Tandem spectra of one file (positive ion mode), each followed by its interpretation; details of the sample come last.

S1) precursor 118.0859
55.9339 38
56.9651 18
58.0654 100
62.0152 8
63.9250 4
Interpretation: Composition C5H12NO2+; not identified further. (p = 0.97). Elutes at 18 s.
Fragment ions: 58.0654 C3H8N+ loss of C2H4O2

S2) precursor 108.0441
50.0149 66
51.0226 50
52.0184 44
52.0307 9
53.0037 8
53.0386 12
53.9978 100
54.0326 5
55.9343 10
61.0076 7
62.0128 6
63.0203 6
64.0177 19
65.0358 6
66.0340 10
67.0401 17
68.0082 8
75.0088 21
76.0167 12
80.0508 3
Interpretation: Composition C6H6NO+; not identified further. (p = 0.96). Elutes at 21 s.
Fragment ions: 51.0226 C4H3+ loss of C2H3NO; 52.0184 C3H2N+ loss of C3H4O; 53.0386 C4H5+ loss of C2HNO; 53.9978 C2NO+ loss of C4H6; 54.0326 C3H4N+ loss of C3H2O; 64.0177 C4H2N+ loss of C2H4O; 66.0340 C4H4N+ loss of C2H2O

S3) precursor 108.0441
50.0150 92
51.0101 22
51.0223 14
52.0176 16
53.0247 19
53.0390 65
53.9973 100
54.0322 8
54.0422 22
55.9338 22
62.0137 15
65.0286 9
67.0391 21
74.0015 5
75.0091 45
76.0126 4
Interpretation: Composition C6H6NO+; not identified further. (p = 0.94). Elutes at 21 s.
Fragment ions: 51.0223 C4H3+ loss of C2H3NO; 53.0390 C4H5+ loss of C2HNO; 53.9973 C2NO+ loss of C4H6; 54.0322 C3H4N+ loss of C3H2O

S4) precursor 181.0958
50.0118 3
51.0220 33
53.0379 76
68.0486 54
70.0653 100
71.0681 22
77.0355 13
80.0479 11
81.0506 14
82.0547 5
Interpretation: Composition C9H13N2O2+; not identified further. (p = 0.99). Elutes at 34 s.
Fragment ions: 51.0220 C4H3+; 53.0379 C4H5+; 68.0486 C4H6N+; 70.0653 C4H8N+; 80.0479 C5H6N+

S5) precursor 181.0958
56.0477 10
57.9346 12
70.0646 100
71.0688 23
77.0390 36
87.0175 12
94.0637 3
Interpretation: Composition C9H13N2O2+; not identified further. (p = 0.99). Elutes at 35 s.
Fragment ions: 56.0477 C3H6N+; 70.0646 C4H8N+; 77.0390 C6H5+; 87.0175 C2H3N2O2+ loss of C7H10

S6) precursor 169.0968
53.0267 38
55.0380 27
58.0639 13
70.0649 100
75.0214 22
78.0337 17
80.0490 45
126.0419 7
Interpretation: Ion C8H13N2O2+, likely [M+H]+ of C8H12N2O2; structure open. (p = 0.94). Elutes at 36 s.
Structure candidates for C8H12N2O2 [M+H]+, most likely first: Cyclo(-Ala-Pro), CC1N=C(O)C2CCCN2C1=O, p=15%; 4-hydroxy-5-methyl-2-propyl-1H-pyrimidin-6-one, CCCc1nc(O)c(C)c(=O)[nH]1, p=3%; other, p=82%
Fragment ions: 58.0639 C3H8N+; 70.0649 C4H8N+ loss of C4H5NO2; 78.0337 C5H4N+ loss of C3H9NO2; 80.0490 C5H6N+ loss of C3H7NO2

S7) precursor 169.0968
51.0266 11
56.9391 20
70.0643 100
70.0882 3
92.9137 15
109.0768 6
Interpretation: Ion C8H13N2O2+, likely [M+H]+ of C8H12N2O2; structure open. (p = 0.98). Elutes at 37 s.
Structure candidates for C8H14N2O3 [M+H-H2O]+, most likely first: Alanyl-proline, CC(N)C(=O)N1CCCC1C(=O)O, p=18%; other, p=82%
Fragment ions: 70.0643 C4H8N+ loss of C4H5NO2; 109.0768 C6H9N2+ loss of C2H4O2

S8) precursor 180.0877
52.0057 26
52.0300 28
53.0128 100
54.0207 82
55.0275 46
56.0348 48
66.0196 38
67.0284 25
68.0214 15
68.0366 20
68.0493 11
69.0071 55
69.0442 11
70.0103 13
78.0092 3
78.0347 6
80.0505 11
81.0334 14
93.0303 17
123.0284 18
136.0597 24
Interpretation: Ion C7H10N5O+, likely [M+H]+ of C7H9N5O; structure open. (p = 0.90). Elutes at 45 s.
Structure candidates, most likely first: 7-Ethyl-guanine, CC[n+]1c[nH]c2nc(N)[nH]c(=O)c21 as [M+H]+, p=12%; CN(C)c1nc2nc[nH]c2c(=O)[nH]1 as [M+H]+, p=10%; N2-Ethyl-guanine, CCNc1nc2nc[nH]c2c(=O)[nH]1 as [M+H]+, p=3%; 2-amino-9-ethyl-1,7-dihydropurin-9-ium-6-one, CC[n+]1c[nH]c2c(=O)[nH]c(N)nc21 as [M+H]+, p=3%; other, p=72%
Fragment ions: 53.0128 C2HN2+; 55.0275 C2H3N2+; 67.0284 C3H3N2+; 68.0493 C4H6N+; 69.0071 C2HN2O+; 69.0442 C3H5N2+; 78.0347 C5H4N+; 80.0505 C5H6N+; 123.0284 C4H3N4O+ loss of C3H7N; 136.0597 C5H6N5+ loss of C2H4O

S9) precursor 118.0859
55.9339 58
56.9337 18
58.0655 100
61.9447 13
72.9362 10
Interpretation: Composition C5H12NO2+; not identified further. (p = 0.99). Elutes at 46 s.
Fragment ions: 58.0655 C3H8N+ loss of C2H4O2

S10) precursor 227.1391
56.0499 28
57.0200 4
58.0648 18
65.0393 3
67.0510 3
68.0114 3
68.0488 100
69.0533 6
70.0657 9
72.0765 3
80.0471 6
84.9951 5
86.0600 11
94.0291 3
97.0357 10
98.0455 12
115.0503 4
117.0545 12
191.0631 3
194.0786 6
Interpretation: Ion C11H19N2O3+, likely [M+H]+ of C11H18N2O3; structure open. (p = 0.93). Elutes at 56 s.
Structure candidates for C11H18N2O3 [M+H]+, most likely first: CC(C)CC1NC(=O)C2C(O)CCN2C1=O, p=10%; cyclo(L-Leu-L-4-Hyp), CC(C)CC1NC(=O)C2CC(O)CN2C1=O, p=9%; CCC(C)C1NC(=O)C2C(O)CCN2C1=O, p=6%; CCC(C)C1NC(=O)C2CC(O)CN2C1=O, p=4%; other, p=71%
Fragment ions: 56.0499 C3H6N+; 58.0648 C3H8N+; 68.0488 C4H6N+; 70.0657 C4H8N+; 86.0600 C4H8NO+; 115.0503 C4H7N2O2+; 117.0545 C5H9O3+

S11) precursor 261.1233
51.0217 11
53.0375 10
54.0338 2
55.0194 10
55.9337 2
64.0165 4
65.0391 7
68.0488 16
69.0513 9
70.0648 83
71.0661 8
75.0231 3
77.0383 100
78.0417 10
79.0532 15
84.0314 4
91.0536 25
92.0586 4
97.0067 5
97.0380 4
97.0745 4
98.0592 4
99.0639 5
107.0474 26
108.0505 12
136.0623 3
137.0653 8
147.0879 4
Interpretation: [M+H]+ of C14H16N2O3: cyclo(tyrosyl-prolyl), O=C1NC(Cc2ccc(O)cc2)C(=O)N2CCCC12, or an isomer much like it. Likely class: Carboxylic acids and derivatives. (p = 0.91). Elutes at 56 s.
Structure candidates for C14H16N2O3 [M+H]+, most likely first: cyclo(tyrosyl-prolyl), O=C1NC(Cc2ccc(O)cc2)C(=O)N2CCCC12, p=91%; other, p=9%
Fragment ions: 51.0217 C4H3+; 53.0375 C4H5+; 65.0391 C5H5+; 68.0488 C4H6N+; 70.0648 C4H8N+; 77.0383 C6H5+; 79.0532 C6H7+; 91.0536 C7H7+; 107.0474 C7H7O+

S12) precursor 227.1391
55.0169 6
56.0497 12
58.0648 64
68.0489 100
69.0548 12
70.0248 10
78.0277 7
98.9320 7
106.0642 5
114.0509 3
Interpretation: Ion C11H19N2O3+, likely [M+H]+ of C11H18N2O3; structure open. (p = 0.95). Elutes at 57 s.
Structure candidates for C11H18N2O3 [M+H]+, most likely first: CC(C)CC1NC(=O)C2C(O)CCN2C1=O, p=10%; cyclo(L-Leu-L-4-Hyp), CC(C)CC1NC(=O)C2CC(O)CN2C1=O, p=9%; CCC(C)C1NC(=O)C2C(O)CCN2C1=O, p=6%; CCC(C)C1NC(=O)C2CC(O)CN2C1=O, p=4%; other, p=71%
Fragment ions: 55.0169 C3H3O+; 56.0497 C3H6N+; 58.0648 C3H8N+; 68.0489 C4H6N+; 106.0642 C7H8N+

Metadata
Organism: Antarctic bacteria
MS platform: Agilent QTOF
Sample metadata: medium: M1
Data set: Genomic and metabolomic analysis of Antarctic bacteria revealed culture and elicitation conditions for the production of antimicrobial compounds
Tags: Metabolome, Antarctic, Bacteria
